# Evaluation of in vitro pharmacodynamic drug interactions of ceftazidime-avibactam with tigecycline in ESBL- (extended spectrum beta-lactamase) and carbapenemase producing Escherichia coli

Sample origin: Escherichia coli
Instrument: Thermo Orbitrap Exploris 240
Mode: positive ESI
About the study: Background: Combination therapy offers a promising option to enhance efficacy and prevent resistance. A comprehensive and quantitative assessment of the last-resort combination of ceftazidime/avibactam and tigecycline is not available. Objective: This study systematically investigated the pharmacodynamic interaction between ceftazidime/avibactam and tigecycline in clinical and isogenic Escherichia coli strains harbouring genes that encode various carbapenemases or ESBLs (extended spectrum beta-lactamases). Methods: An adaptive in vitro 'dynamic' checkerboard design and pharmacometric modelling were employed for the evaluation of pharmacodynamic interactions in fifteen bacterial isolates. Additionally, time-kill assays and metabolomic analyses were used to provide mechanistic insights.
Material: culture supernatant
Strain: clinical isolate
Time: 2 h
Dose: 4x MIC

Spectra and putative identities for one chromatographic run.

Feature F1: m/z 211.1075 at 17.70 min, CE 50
strong (>30%): 70.0650 [C4H8N+ loss of C6H7NO3] 84.0808 [C5H10N+ loss of C5H5NO3] 98.0598 [C5H8NO+ loss of C5H7NO2]
medium (5-30%): 72.0809 [C4H10N+ loss of C6H5NO3] 84.0443 [C4H6NO+ loss of C6H9NO2] 86.0965 [C5H12N+ loss of C5H3NO3] 111.0559 [C5H7N2O+ loss of C5H8O2] 202.1563 211.1077 [C10H15N2O3+ precursor]
What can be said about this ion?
Composition C10H15N2O3+; not identified further. Estimated probability 0.99.
Chance of each structure for C10H14N2O3 [M+H]+: Cyclic-Pro-hyp, O=C1C2CC(O)CN2C(=O)C2CCCN12 (0.10); other (0.90)

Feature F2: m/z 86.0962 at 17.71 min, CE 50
strong (>30%): 44.0494 [C2H6N+ loss of C3H6] 86.0962 [C5H12N+ precursor]
medium (5-30%): 41.0385 [C3H5+ loss of C2H7N] 43.0541 [C3H7+ loss of C2H5N] 69.0698 [C5H9+ loss of NH3]
weak (<5%): 42.0337 [C2H4N+ loss of C3H8] 57.0571 58.0648 68.0493 69.0333
Best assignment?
Composition C5H12N+; not identified further. Estimated probability 1.00.

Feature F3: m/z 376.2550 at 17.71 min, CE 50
strong (>30%): 84.0806 [C5H10N+] 129.1021 [C6H13N2O+]
medium (5-30%): 74.0600 [C3H8NO+] 84.0444 [C4H6NO+] 130.0863 [C6H12NO2+] 147.1130 [C6H15N2O2+]
weak (<5%): 154.9845 187.8869
Identity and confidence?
Likely formula C16H33N5O5 ([M+H]+, ion C16H34N5O5+). Estimated probability 0.99.
Chance of each structure for C16H33N5O5 [M+H]+: lysylthreonyllysine, CC(O)C(NC(=O)C(N)CCCCN)C(=O)NC(CCCCN)C(=O)O (0.21); threonyllysyllysine, CC(O)C(N)C(=O)NC(CCCCN)C(=O)NC(CCCCN)C(=O)O (0.06); other (0.73)

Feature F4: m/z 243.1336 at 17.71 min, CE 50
strong (>30%): 84.0804 [C5H10N+ loss of C6H9NO4] 98.0595 [C5H8NO+ loss of C6H11NO3] 98.0963 [C6H12N+ loss of C5H7NO4]
medium (5-30%): 70.0651 [C4H8N+ loss of C7H11NO4] 84.0444 [C4H6NO+ loss of C7H13NO3] 86.0965 [C5H12N+ loss of C6H7NO4] 130.8491
Annotation?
Composition C11H19N2O4+; not identified further. Estimated probability 0.99.

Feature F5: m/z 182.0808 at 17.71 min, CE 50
strong (>30%): 91.0543 [C7H7+ loss of C2H5NO3] 109.0759 119.0494 [C8H7O+ loss of CH5NO2] 123.0439 [C7H7O2+ loss of C2H5NO] 136.0754 [C8H10NO+ loss of CH2O2] 147.0447 [C9H7O2+ loss of H2O + NH3]
medium (5-30%): 126.1660
Which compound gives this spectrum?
[M+H]+ of C9H11NO3. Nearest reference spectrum Tyrosine, NC(Cc1ccc(O)cc1)C(=O)O; the fit is partial, so an isomer is as likely.

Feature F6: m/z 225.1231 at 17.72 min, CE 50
strong (>30%): 84.0440 [C4H6NO+ loss of C7H11NO2] 86.0962 [C5H12N+ loss of C6H5NO3] 111.0557 [C5H7N2O+ loss of C6H10O2] 225.1243 [C11H17N2O3+ precursor]
medium (5-30%): 86.0603 [C4H8NO+ loss of C7H9NO2] 98.0599 [C5H8NO+ loss of C6H9NO2] 129.0660 [C5H9N2O2+ loss of C6H8O]
Best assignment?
Composition C11H17N2O3+; not identified further. Estimated probability 1.00.

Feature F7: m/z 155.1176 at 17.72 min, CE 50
strong (>30%): 69.0698 [C5H9+ loss of C3H6N2O] 70.0652 [C4H8N+ loss of C4H7NO] 84.0809 [C5H10N+ loss of C3H5NO] 86.0964 [C5H12N+ loss of C3H3NO] 155.1180 [C8H15N2O+ precursor]
Best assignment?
Likely formula C8H14N2O ([M+H]+, ion C8H15N2O+). Estimated probability 0.90.

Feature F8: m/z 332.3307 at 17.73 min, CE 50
strong (>30%): 58.0650 [C3H8N+] 91.0541 [C7H7+] 332.3306 [C23H42N+ precursor]
medium (5-30%): 240.2678 [C16H34N+ loss of C7H8]
weak (<5%): 113.0618 179.9222 185.0999
Identity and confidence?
Composition C23H42N+; not identified further. Likely class: Benzene and substituted derivatives. Estimated probability 1.00.

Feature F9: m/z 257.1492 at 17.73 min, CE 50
strong (>30%): 98.0600 [C5H8NO+ loss of C7H13NO3] 98.0963 [C6H12N+ loss of C6H9NO4]
medium (5-30%): 70.0650 [C4H8N+ loss of C8H13NO4] 84.0810 [C5H10N+ loss of C7H11NO4] 112.1119 [C7H14N+ loss of C5H7NO4] 126.0549 [C6H8NO2+ loss of C6H13NO2]
weak (<5%): 110.0686 247.3124
Annotation?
Likely formula C12H20N2O4 ([M+H]+, ion C12H21N2O4+). Estimated probability 0.76.
Chance of each structure for C12H20N2O4 [M+H]+: CCC(C)C(NC(=O)CN1CCCC1=O)C(=O)O (0.10); CC(C)CC(NC(=O)C1CCCN1C=O)C(=O)O (in silico) (0.06); CCC(C)C(NC(=O)C1CCCN1C=O)C(=O)O (in silico) (0.05); CC(C)CC(NC(=O)CN1CCCC1=O)C(=O)O (0.03); other (0.76)

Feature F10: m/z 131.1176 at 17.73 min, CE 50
strong (>30%): 69.0698 [C5H9+ loss of CH6N2O] 85.0838 86.0962 [C5H12N+ loss of CH3NO] 114.0913 [C6H12NO+ loss of NH3]
medium (5-30%): 46.0287 [CH4NO+ loss of C5H11N] 58.0287 [C2H4NO+ loss of C4H11N] 72.0807 [C4H10N+ loss of C2H5NO] 85.0481 103.0543 131.1174 [C6H15N2O+ precursor]
Best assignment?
Likely formula C6H14N2O ([M+H]+, ion C6H15N2O+). Estimated probability 0.97.
Chance of each structure for C6H14N2O [M+H]+: N-(5-aminopentyl)formamide, NCCCCCNC=O (0.45); other (0.55)

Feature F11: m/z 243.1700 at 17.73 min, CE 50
strong (>30%): 84.0804 [C5H10N+ loss of C7H13NO3] 98.0599 [C5H8NO+ loss of C7H15NO2] 98.0964 [C6H12N+ loss of C6H11NO3]
medium (5-30%): 70.0651 [C4H8N+ loss of C8H15NO3] 84.0446 [C4H6NO+ loss of C8H17NO2] 86.0965 [C5H12N+ loss of C7H11NO3] 100.9013 129.0097 176.1519 226.1647
What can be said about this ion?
Composition C12H23N2O3+; not identified further. Estimated probability 0.96.

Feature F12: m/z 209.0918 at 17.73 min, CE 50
strong (>30%): 70.0651 [C4H8N+ loss of C6H5NO3] 84.0444 [C4H6NO+ loss of C6H7NO2] 181.0970 [C9H13N2O2+ loss of CO]
medium (5-30%): 49.0355 125.0708 [C6H9N2O+ loss of C4H4O2]
What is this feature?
Composition C10H13N2O3+; not identified further. Estimated probability 1.00.
Chance of each structure: 1,7-diazatricyclo[7.3.0.03,7]dodecane-2,6,8-trione, O=C1C2CCC(=O)N2C(=O)C2CCCN12 as [M+H]+ (0.21); Cyclo(Pro-Glu), O=C(O)CCC1NC(=O)C2CCCN2C1=O as [M+H-H2O]+ (0.10); PyroGlu-Pro, O=C1CCC(C(=O)N2CCCC2C(=O)O)N1 as [M+H-H2O]+ (0.06); other (0.63)

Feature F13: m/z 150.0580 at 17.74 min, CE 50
strong (>30%): 56.0493 [C3H6N+ loss of C2H6O2S] 61.0105 [C2H5S+ loss of C3H7NO2] 104.0526 [C4H10NS+ loss of CH2O2]
medium (5-30%): 74.0236 [C2H4NO2+ loss of C3H8S] 87.0262 [C4H7S+ loss of CH5NO2] 102.0550 [C4H8NO2+ loss of CH4S] 133.0318 [C5H9O2S+ loss of NH3]
weak (<5%): 74.0596 [C3H8NO+ loss of C2H4OS] 85.0280 [C4H5O2+ loss of CH7NS]
Annotation?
Neutral formula C5H11NO2S ([M+H]+); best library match Methionine, SMILES CSCCC(N)C(=O)O.

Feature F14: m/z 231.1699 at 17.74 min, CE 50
strong (>30%): 72.0807 [C4H10N+ loss of C7H13NO3] 86.0963 [C5H12N+ loss of C6H11NO3]
medium (5-30%): 55.0541 [C4H7+ loss of C7H16N2O3] 69.0697
weak (<5%): 70.0654 [C4H8N+ loss of C7H15NO3] 116.8923 118.0865 132.1021 [C6H14NO2+ loss of C5H9NO] 197.1109 218.9183
Annotation?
[M+H]+ of C11H22N2O3. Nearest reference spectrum ValylIsoleucine, CCC(C)C(NC(=O)C(N)C(C)C)C(=O)O; the fit is partial, so an isomer is as likely. Ambiguous: Leucylvaline (CC(C)CC(N)C(=O)NC(C(=O)O)C(C)C) fits too.

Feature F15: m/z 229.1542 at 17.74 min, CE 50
strong (>30%): 70.0650 [C4H8N+ loss of C7H13NO3]
weak (<5%): 84.0806 229.1549 [C11H21N2O3+ precursor]
What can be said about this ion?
Composition C11H21N2O3+; not identified further. Estimated probability 0.95.
Chance of each structure for C11H20N2O3 [M+H]+: Pro-ile, CCC(C)C(NC(=O)C1CCCN1)C(=O)O (0.10); other (0.90)

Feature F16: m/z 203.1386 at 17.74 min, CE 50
strong (>30%): 86.0964 [C5H12N+ loss of C4H7NO3]
medium (5-30%): 52.0613 84.0805 [C5H10N+ loss of C4H9NO3]
What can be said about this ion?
Composition C9H19N2O3+; not identified further. Estimated probability 0.94.
Chance of each structure for C9H18N2O3 [M+H]+: Leu-ala, CC(C)CC(N)C(=O)NC(C)C(=O)O (0.10); Ala-Leu, CC(C)CC(NC(=O)C(C)N)C(=O)O (0.03); Ala-Ile, CCC(C)C(NC(=O)C(C)N)C(=O)O (0.03); other (0.84)

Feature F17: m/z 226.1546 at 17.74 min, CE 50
strong (>30%): 70.0650 [C4H8N+ loss of C7H12N2O2] 84.0809 [C5H10N+ loss of C6H10N2O2] 125.0709 [C6H9N2O+ loss of C5H11NO] 209.1285 [C11H17N2O2+ loss of NH3]
medium (5-30%): 68.0234 84.0445 [C4H6NO+ loss of C7H14N2O] 108.9465 150.9759 154.0739 [C7H10N2O2+•] 226.1544 [C11H20N3O2+ precursor]
Identity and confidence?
Likely formula C11H19N3O2 ([M+H]+, ion C11H20N3O2+). Likely class: Carboxylic acids and derivatives. Estimated probability 0.81.
Chance of each structure for C11H19N3O2 [M+H]+: NCCCCC1NC(=O)C2CCCN2C1=O (0.30); other (0.70)

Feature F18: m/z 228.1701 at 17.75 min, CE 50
strong (>30%): 70.0650 [C4H8N+ loss of C7H14N2O2] 72.0807 [C4H10N+ loss of C7H12N2O2] 84.0809 [C5H10N+ loss of C6H12N2O2] 99.0914 [C5H11N2+ loss of C6H11NO2] 127.0867 [C6H11N2O+ loss of C5H11NO] 183.1484 [C10H19N2O+ loss of CH3NO] 211.1440 [C11H19N2O2+ loss of NH3]
medium (5-30%): 67.0542 [C5H7+ loss of C6H15N3O2] 82.0653 [C5H8N+ loss of C6H14N2O2] 183.1128 [C9H15N2O2+ loss of C2H7N]
What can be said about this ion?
Composition C11H22N3O2+; not identified further. Estimated probability 0.97.

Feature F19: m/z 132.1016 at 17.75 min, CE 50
strong (>30%): 86.0963 [C5H12N+ loss of CH2O2]
medium (5-30%): 44.0494 [C2H6N+ loss of C4H8O2] 57.0334 69.0697 [C5H9+ loss of CH5NO2]
weak (<5%): 41.0385 [C3H5+ loss of C3H9NO2] 56.0494 58.0286 68.0493 86.0599 132.1021 [C6H14NO2+ precursor]
Identity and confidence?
[M+H]+ of C6H13NO2. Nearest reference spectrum Leucine, CC(C)CC(N)C(=O)O; the fit is partial, so an isomer is as likely. Alternative with the same formula: Norleucine (CCCCC(N)C(=O)O).

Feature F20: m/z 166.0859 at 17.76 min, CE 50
strong (>30%): 120.0806 [C8H10N+ loss of CH2O2]
medium (5-30%): 103.0542 [C8H7+ loss of CH5NO2]
weak (<5%): 79.0540 [C6H7+ loss of C3H5NO2] 91.0542 [C7H7+ loss of C2H5NO2] 93.0698 [C7H9+ loss of C2H3NO2] 107.0493 [C7H7O+ loss of C2H5NO] 131.0492 [C9H7O+ loss of H2O + NH3] 166.0863 [C9H12NO2+ precursor]
Best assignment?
C9H11NO2, seen as [M+H]+. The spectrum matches Phenylalanine, NC(Cc1ccccc1)C(=O)O (MSI level 2). Stereochemistry is not determined.

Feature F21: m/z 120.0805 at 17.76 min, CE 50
strong (>30%): 56.0493 [C3H6N+ loss of C5H4] 74.0599 103.0541 [C8H7+ loss of NH3] 120.0806 [C8H10N+ precursor]
medium (5-30%): 91.0539 [C7H7+ loss of CH3N] 93.0696 [C7H9+ loss of HCN] 102.0549
weak (<5%): 57.0334 77.0385 [C6H5+ loss of C2H5N] 84.0441
Which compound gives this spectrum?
Composition C8H10N+; not identified further. Possibly formed in the source. Estimated probability 1.00.

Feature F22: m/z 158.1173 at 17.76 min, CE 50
strong (>30%): 112.1119 [C7H14N+ loss of CH2O2] 158.1175 [C8H16NO2+ precursor]
medium (5-30%): 56.0495 [C3H6N+ loss of C5H10O2] 69.0698 [C5H9+ loss of C3H7NO2] 70.0654 [C4H8N+ loss of C4H8O2] 84.0444 [C4H6NO+ loss of C4H10O] 112.0750 [C6H10NO+ loss of C2H6O] 125.9181
What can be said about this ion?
Likely formula C8H15NO2 ([M+H]+, ion C8H16NO2+). Estimated probability 0.83.
Chance of each structure for C8H15NO2 [M+H]+: 2-(ethenylamino)-4-methylpentanoic acid, C=CNC(CC(C)C)C(=O)O (0.18); 2-methyl-4-(2-methylpropyl)-1,3-oxazolidin-5-one, CC(C)CC1NC(C)OC1=O (0.09); 2-(pentylideneamino)propanoic acid, CCCCC=NC(C)C(=O)O (0.06); C=CNC(C(=O)O)C(C)CC (in silico) (0.05); other (0.62)

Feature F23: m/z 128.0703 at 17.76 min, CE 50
strong (>30%): 82.0649 [C5H8N+ loss of CH2O2] 128.0708 [C6H10NO2+ precursor]
medium (5-30%): 41.9874 55.0542 [C4H7+ loss of C2H3NO2] 63.9977 70.0651 [C4H8N+ loss of C2H2O2] 80.0462 86.0599 [C4H8NO+ loss of C2H2O] 100.0757 [C5H10NO+ loss of CO]
weak (<5%): 47.9903
What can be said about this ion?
Composition C6H10NO2+; not identified further. Estimated probability 1.00.

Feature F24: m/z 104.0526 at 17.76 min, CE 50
strong (>30%): 56.0494 [C3H6N+ loss of CH4S] 61.0105 [C2H5S+ loss of C2H5N]
medium (5-30%): 57.0336 58.0649 [C3H8N+ loss of CH2S] 87.0441
weak (<5%): 40.9850 45.0335 74.0599 86.0601
Best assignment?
Likely formula C4H9NS ([M+H]+, ion C4H10NS+). Estimated probability 0.93.
Chance of each structure for C4H9NS [M+H]+: CSCCC=N (in silico) (0.17); 1-(methylsulfanylmethyl)aziridine, CSCN1CC1 (0.10); N-(methylsulfanylmethyl)ethenamine, C=CNCSC (0.05); other (0.68)

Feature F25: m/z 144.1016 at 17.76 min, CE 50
strong (>30%): 98.0963 [C6H12N+ loss of CH2O2] 144.1017 [C7H14NO2+ precursor]
medium (5-30%): 55.0540 [C4H7+ loss of C3H7NO2] 70.0650 [C4H8N+ loss of C3H6O2] 72.0808 [C4H10N+ loss of C3H4O2] 84.0808 [C5H10N+ loss of C2H4O2] 98.0599 [C5H8NO+ loss of C2H6O]
weak (<5%): 56.0495 [C3H6N+ loss of C4H8O2]
What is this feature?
Composition C7H14NO2+; not identified further. Estimated probability 1.00.

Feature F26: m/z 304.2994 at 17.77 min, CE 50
strong (>30%): 58.0650 [C3H8N+] 91.0541 [C7H7+] 304.2996 [C21H38N+ precursor]
medium (5-30%): 212.2368 [C14H30N+ loss of C7H8]
weak (<5%): 70.0651 [C4H8N+] 84.0807 118.0027 175.1192
Identity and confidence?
Benzododecinium, CCCCCCCCCCCC[N+](C)(C)Cc1ccccc1 or a close isomer (C21H38N, [M]+). Estimated probability 0.97.
Chance of each structure for C21H38N [M]+: Benzododecinium, CCCCCCCCCCCC[N+](C)(C)Cc1ccccc1 (0.97); other (0.03)

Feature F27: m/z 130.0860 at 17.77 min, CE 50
strong (>30%): 84.0806 [C5H10N+ loss of CH2O2]
medium (5-30%): 84.0443 [C4H6NO+ loss of C2H6O] 130.0861 [C6H12NO2+ precursor]
weak (<5%): 56.0494 [C3H6N+ loss of C3H6O2] 57.0697 67.0542 70.0651 85.0647
Annotation?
Composition C6H12NO2+; not identified further. Likely class: Carboxylic acids and derivatives. Estimated probability 1.00.

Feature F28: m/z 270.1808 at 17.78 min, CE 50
strong (>30%): 84.0807 [C5H10N+ loss of C8H14N2O3] 86.0965 [C5H12N+ loss of C8H12N2O3] 112.0753 [C6H10NO+ loss of C7H14N2O2] 141.1026 [C7H13N2O+ loss of C6H11NO2] 197.1656 [C11H21N2O+ loss of C2H3NO2] 225.1597 [C12H21N2O2+ loss of CH3NO] 242.1862 [C12H24N3O2+ loss of CO]
medium (5-30%): 51.8957 81.9879 85.0396 [C3H5N2O+ loss of C10H19NO2]
Annotation?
Composition C13H24N3O3+; not identified further. Estimated probability 0.94.

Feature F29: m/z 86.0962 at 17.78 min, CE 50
strong (>30%): 44.0494 [C2H6N+ loss of C3H6] 86.0963 [C5H12N+ precursor]
medium (5-30%): 41.0385 [C3H5+ loss of C2H7N] 43.0541 [C3H7+ loss of C2H5N] 69.0697 [C5H9+ loss of NH3]
weak (<5%): 42.0337 [C2H4N+ loss of C3H8] 57.0572 58.0651 68.0491 69.0335
Annotation?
Composition C5H12N+; not identified further. Estimated probability 1.00.

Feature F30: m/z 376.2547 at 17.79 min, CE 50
strong (>30%): 84.0805 [C5H10N+] 129.1019 [C6H13N2O+]
medium (5-30%): 84.0445 [C4H6NO+] 103.9794 130.0863 [C6H12NO2+] 166.0712
Which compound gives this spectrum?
Likely formula C16H33N5O5 ([M+H]+, ion C16H34N5O5+). Estimated probability 0.99.
Chance of each structure for C16H33N5O5 [M+H]+: lysylthreonyllysine, CC(O)C(NC(=O)C(N)CCCCN)C(=O)NC(CCCCN)C(=O)O (0.21); threonyllysyllysine, CC(O)C(N)C(=O)NC(CCCCN)C(=O)NC(CCCCN)C(=O)O (0.06); other (0.73)

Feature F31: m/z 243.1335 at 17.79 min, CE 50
strong (>30%): 84.0807 [C5H10N+ loss of C6H9NO4] 98.0602 [C5H8NO+ loss of C6H11NO3] 98.0963 [C6H12N+ loss of C5H7NO4]
medium (5-30%): 70.0652 [C4H8N+ loss of C7H11NO4] 84.0447 [C4H6NO+ loss of C7H13NO3] 86.0964 [C5H12N+ loss of C6H7NO4] 94.9527 233.2721
What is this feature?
Composition C11H19N2O4+; not identified further. Estimated probability 0.99.

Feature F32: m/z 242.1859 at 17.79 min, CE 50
strong (>30%): 84.0807 [C5H10N+ loss of C7H14N2O2] 85.0398 [C3H5N2O+ loss of C9H19NO] 86.0964 [C5H12N+ loss of C7H12N2O2] 113.1074 [C6H13N2+ loss of C6H11NO2] 141.1022 [C7H13N2O+ loss of C5H11NO] 197.1647 [C11H21N2O+ loss of CH3NO] 225.1595 [C12H21N2O2+ loss of NH3]
medium (5-30%): 72.0810 [C4H10N+ loss of C8H14N2O2] 112.0759 [C6H10NO+ loss of C6H14N2O] 242.1852 [C12H24N3O2+ precursor]
Identity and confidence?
Composition C12H24N3O2+; not identified further. Estimated probability 0.96.

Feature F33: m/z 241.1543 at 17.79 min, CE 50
strong (>30%): 70.0651 [C4H8N+ loss of C8H13NO3] 72.0808 [C4H10N+ loss of C8H11NO3] 82.0653 [C5H8N+ loss of C7H13NO3] 86.0964 [C5H12N+ loss of C7H9NO3] 241.1537 [C12H21N2O3+ precursor]
medium (5-30%): 55.0542 [C4H7+ loss of C8H14N2O3] 116.8998 150.1662 157.1178
Which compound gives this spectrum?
Composition C12H21N2O3+; not identified further. Estimated probability 1.00.

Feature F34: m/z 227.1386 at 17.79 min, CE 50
strong (>30%): 50.9855 58.0650 [C3H8N+ loss of C8H11NO3] 68.0493 [C4H6N+ loss of C7H13NO3] 70.0653 [C4H8N+ loss of C7H11NO3] 72.0811 [C4H10N+ loss of C7H9NO3] 82.0650 [C5H8N+ loss of C6H11NO3] 86.0965 [C5H12N+ loss of C6H7NO3] 153.1385 [C9H17N2+ loss of C2H2O3] 177.8651 181.1334 [C10H17N2O+ loss of CH2O2]
Annotation?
Formula C11H18N2O3 ([M+H]+), rings plus double bonds: 4. No structure assigned.

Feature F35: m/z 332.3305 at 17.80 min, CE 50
strong (>30%): 58.0650 [C3H8N+] 91.0541 [C7H7+] 332.3308 [C23H42N+ precursor]
medium (5-30%): 240.2684 [C16H34N+ loss of C7H8]
weak (<5%): 57.0699
Identity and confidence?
Benzyl-dimethyl-tetradecylammonium, CCCCCCCCCCCCCC[N+](C)(C)Cc1ccccc1 or a close isomer (C23H42N, [M]+). Estimated probability 0.97.
Chance of each structure for C23H42N [M]+: Benzyl-dimethyl-tetradecylammonium, CCCCCCCCCCCCCC[N+](C)(C)Cc1ccccc1 (0.97); other (0.03)

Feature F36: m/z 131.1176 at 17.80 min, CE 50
strong (>30%): 69.0697 [C5H9+ loss of CH6N2O] 85.0839 86.0962 [C5H12N+ loss of CH3NO] 114.0916 [C6H12NO+ loss of NH3]
medium (5-30%): 41.0385 [C3H5+ loss of C3H10N2O] 46.0287 [CH4NO+ loss of C5H11N] 58.0287 [C2H4NO+ loss of C4H11N] 72.0807 [C4H10N+ loss of C2H5NO] 103.0544 131.1180 [C6H15N2O+ precursor]
Which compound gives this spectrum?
Likely formula C6H14N2O ([M+H]+, ion C6H15N2O+). Estimated probability 0.97.
Chance of each structure for C6H14N2O [M+H]+: N-(5-aminopentyl)formamide, NCCCCCNC=O (0.45); other (0.55)

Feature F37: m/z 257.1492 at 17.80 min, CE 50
strong (>30%): 98.0599 [C5H8NO+ loss of C7H13NO3] 98.0963 [C6H12N+ loss of C6H9NO4]
medium (5-30%): 70.0651 [C4H8N+ loss of C8H13NO4] 84.0806 [C5H10N+ loss of C7H11NO4] 112.1123 [C7H14N+ loss of C5H7NO4] 126.0550 [C6H8NO2+ loss of C6H13NO2]
weak (<5%): 223.8988 243.2427
What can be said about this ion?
Likely formula C12H20N2O4 ([M+H]+, ion C12H21N2O4+). Estimated probability 0.76.
Chance of each structure for C12H20N2O4 [M+H]+: CCC(C)C(NC(=O)CN1CCCC1=O)C(=O)O (0.10); CC(C)CC(NC(=O)C1CCCN1C=O)C(=O)O (in silico) (0.06); CCC(C)C(NC(=O)C1CCCN1C=O)C(=O)O (in silico) (0.05); CC(C)CC(NC(=O)CN1CCCC1=O)C(=O)O (0.03); other (0.76)

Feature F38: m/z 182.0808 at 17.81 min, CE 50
strong (>30%): 91.0544 [C7H7+ benzyl/tropylium] 109.0758 119.0494 [C8H7O+ loss of CH5NO2] 123.0438 [C7H7O2+ loss of C2H5NO] 136.0751 [C8H10NO+ tyrosine immonium]
medium (5-30%): 43.9366 75.9826 95.0488 [C6H7O+ from *c1ccc(O)cc1] 95.0603 113.0870
Annotation?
Tyrosine, NC(Cc1ccc(O)cc1)C(=O)O; C9H11NO3, [M+H]+. No standard was run. Estimated probability 0.91.
Chance of each structure for C9H11NO3 [M+H]+: Tyrosine, NC(Cc1ccc(O)cc1)C(=O)O (0.91); other (0.09)
